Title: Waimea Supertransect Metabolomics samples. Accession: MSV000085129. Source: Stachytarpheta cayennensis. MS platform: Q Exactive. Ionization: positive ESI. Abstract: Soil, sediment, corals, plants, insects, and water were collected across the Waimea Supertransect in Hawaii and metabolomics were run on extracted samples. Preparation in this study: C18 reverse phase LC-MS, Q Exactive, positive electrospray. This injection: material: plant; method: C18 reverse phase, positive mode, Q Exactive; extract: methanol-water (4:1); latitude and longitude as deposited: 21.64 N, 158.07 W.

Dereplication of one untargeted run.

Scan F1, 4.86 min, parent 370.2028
  124.0866 ... 2
  188.0709 ... 4 = C11H10NO2+ (C11H18O2 lost)
  189.0784 ... 5
  203.0563 ... 1
  214.0862 ... 1
  217.0533 ... 1
  217.0735 ... 18 = C12H11NO3+•
  224.1066 ... 2
  226.0858 ... 1
  240.1019 ... 3
  242.0815 ... 14 = C14H12NO3+ (C8H16O lost)
  242.1174 ... 2
  254.1173 ... 3
  255.1262 ... 2
  256.0967 ... 2
  256.1325 ... 3
  266.1181 ... 3
  268.0982 ... 3
  268.1328 ... 3
  282.1127 ... 10 = C17H16NO3+ (C5H12O lost)
  283.1209 ... 5
  284.1284 ... 10 = C17H18NO3+ (C5H10O lost)
  296.1279 ... 1
  297.1365 ... 1
  324.1960 ... 30 = C21H26NO2+ (CH2O2 lost)
  342.2064 ... 1
  352.1910 ... 80 = C22H26NO3+ (H2O lost)
  370.2017 ... 100 = precursor
Interpretation: Ion formula probably C22H28NO4+. Confidence 0.60.

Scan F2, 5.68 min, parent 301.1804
  81.0707 ... 18 = C6H9+
  93.0706 ... 17 = C7H9+
  95.0862 ... 11 = C7H11+
  105.0703 ... 21 = C8H9+ (C11H16O3 lost)
  107.0861 ... 16 = C8H11+ (C11H14O3 lost)
  109.0289 ... 18 = C6H5O2+ (C13H20O lost)
  109.1016 ... 28 = C8H13+ (C11H12O3 lost)
  119.0863 ... 11 = C9H11+ (C10H14O3 lost)
  123.1172 ... 17 = C9H15+ (C10H10O3 lost)
  131.0859 ... 26 = C10H11+ (C9H14O3 lost)
  145.1018 ... 12 = C11H13+ (C8H12O3 lost)
  147.1174 ... 13 = C11H15+ (C8H10O3 lost)
  149.1330 ... 11 = C11H17+ (C8H8O3 lost)
  157.1019 ... 14 = C12H13+ (C7H12O3 lost)
  161.1326 ... 12 = C12H17+ (C7H8O3 lost)
  171.0811 ... 11 = C12H11O+ (C7H14O2 lost)
  171.1170 ... 20 = C13H15+ (C6H10O3 lost)
  173.0598 ... 12 = C11H9O2+ (C8H16O lost)
  173.1333 ... 21 = C13H17+ (C6H8O3 lost)
  191.0710 ... 13 = C11H11O3+ (C8H14 lost)
  199.1127 ... 13 = C14H15O+ (C5H10O2 lost)
  213.0918 ... 15 = C14H13O2+ (C5H12O lost)
  227.1074 ... 14 = C15H15O2+ (C4H10O lost)
  241.1222 ... 17
  255.1743 ... 35
  265.1596 ... 11 = C19H21O+ (2 H2O lost)
  283.1695 ... 74 = C19H23O2+ (H2O lost)
  301.1802 ... 100 = precursor
Interpretation: Ion formula C19H25O3+; adduct and structure open. Confidence 0.99.
Ranked candidates for C19H26O4 [M+H-H2O]+: 20% CC(C)=CCCC(C)=CCC(C=O)=CCCC1=CC(=O)OC1O | 4% CC1(C)CCCC2(C)C1CCC1(O)c3occc3C(=O)C(O)C12 (in silico) | 76% other

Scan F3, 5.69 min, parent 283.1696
  81.0704 ... 15 = C6H9+
  95.0862 ... 11 = C7H11+ (C12H12O2 lost)
  105.0703 ... 16 = C8H9+ (C11H14O2 lost)
  107.0862 ... 11 = C8H11+ (C11H12O2 lost)
  109.0290 ... 9 = C6H5O2+ (C13H18 lost)
  109.1017 ... 13 = C8H13+ (C11H10O2 lost)
  119.0858 ... 12 = C9H11+ (C10H12O2 lost)
  131.0856 ... 30 = C10H11+ (C9H12O2 lost)
  143.0856 ... 16 = C11H11+ (C8H12O2 lost)
  145.1013 ... 13 = C11H13+ (C8H10O2 lost)
  147.1173 ... 10 = C11H15+ (C8H8O2 lost)
  157.1017 ... 10 = C12H13+ (C7H10O2 lost)
  159.1172 ... 9 = C12H15+ (C7H8O2 lost)
  169.1014 ... 10 = C13H13+ (C6H10O2 lost)
  171.0803 ... 10 = C12H11O+ (C7H12O lost)
  171.1173 ... 23 = C13H15+ (C6H8O2 lost)
  173.1328 ... 42 = C13H17+ (C6H6O2 lost)
  181.1015 ... 12 = C14H13+ (C5H10O2 lost)
  185.0967 ... 14 = C13H13O+ (C6H10O lost)
  195.1169 ... 17 = C15H15+ (C4H8O2 lost)
  199.1122 ... 13 = C14H15O+ (C5H8O lost)
  213.0915 ... 20 = C14H13O2+ (C5H10 lost)
  227.1069 ... 13 = C15H15O2+ (C4H8 lost)
  237.1637 ... 20
  241.1235 ... 11 = C16H17O2+ (C3H6 lost)
  255.1743 ... 36
  265.1596 ... 18 = C19H21O+ (H2O lost)
  283.1694 ... 100 = precursor
Interpretation: Ion formula C19H23O2+; adduct and structure open. Confidence 0.99.

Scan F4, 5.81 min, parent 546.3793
  79.0551 ... 3
  85.0292 ... 2
  86.0974 ... 4
  91.0550 ... 2
  93.0705 ... 4
  104.1076 ... 16
  109.0863 ... 2
  131.1196 ... 2
  144.1020 ... 13 = C7H14NO2+
  184.0736 ... 18
  236.1494 ... 100 = C10H22NO5+
  310.0992 ... 3
  327.1009 ... 3
  512.2432 ... 2
  521.3333 ... 2
  528.3677 ... 37
  546.3793 ... 69 = precursor
Interpretation: Fragments are those of a lyso-DGTS or lyso-DGTA betaine lipid. Mass fits LDGTS 22:6, C32H51NO6, as [M+H]+.

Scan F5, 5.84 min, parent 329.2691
  79.0548 ... 13 = C6H7+
  79.8757 ... 5
  81.0706 ... 64 = C6H9+
  83.0862 ... 45 = C6H11+
  85.0653 ... 6 = C5H9O+
  93.0707 ... 33 = C7H9+
  95.0861 ... 43 = C7H11+
  97.0655 ... 21 = C6H9O+
  97.1018 ... 35 = C7H13+
  98.9854 ... 6
  107.0862 ... 35 = C8H11+
  109.1015 ... 30 = C8H13+
  111.0809 ... 11 = C7H11O+
  111.1172 ... 6 = C8H15+
  121.1015 ... 100 = C9H13+
  123.1172 ... 30 = C9H15+
  125.0971 ... 7 = C8H13O+
  135.1170 ... 71 = C10H15+ (C9H22O4 lost)
  137.1331 ... 21 = C10H17+ (C9H20O4 lost)
  139.1124 ... 9 = C9H15O+ (C10H22O3 lost)
  149.1330 ... 26 = C11H17+ (C8H20O4 lost)
  163.1481 ... 20 = C12H19+ (C7H18O4 lost)
  177.1639 ... 8 = C13H21+ (C6H16O4 lost)
  219.2108 ... 76 = C16H27+ (C3H10O4 lost)
  237.2213 ... 61
  310.1220 ... 14
  311.2591 ... 53 = C19H35O3+ (H2O lost)
Interpretation: Ion formula C19H37O4+; adduct and structure open. Confidence 1.00.
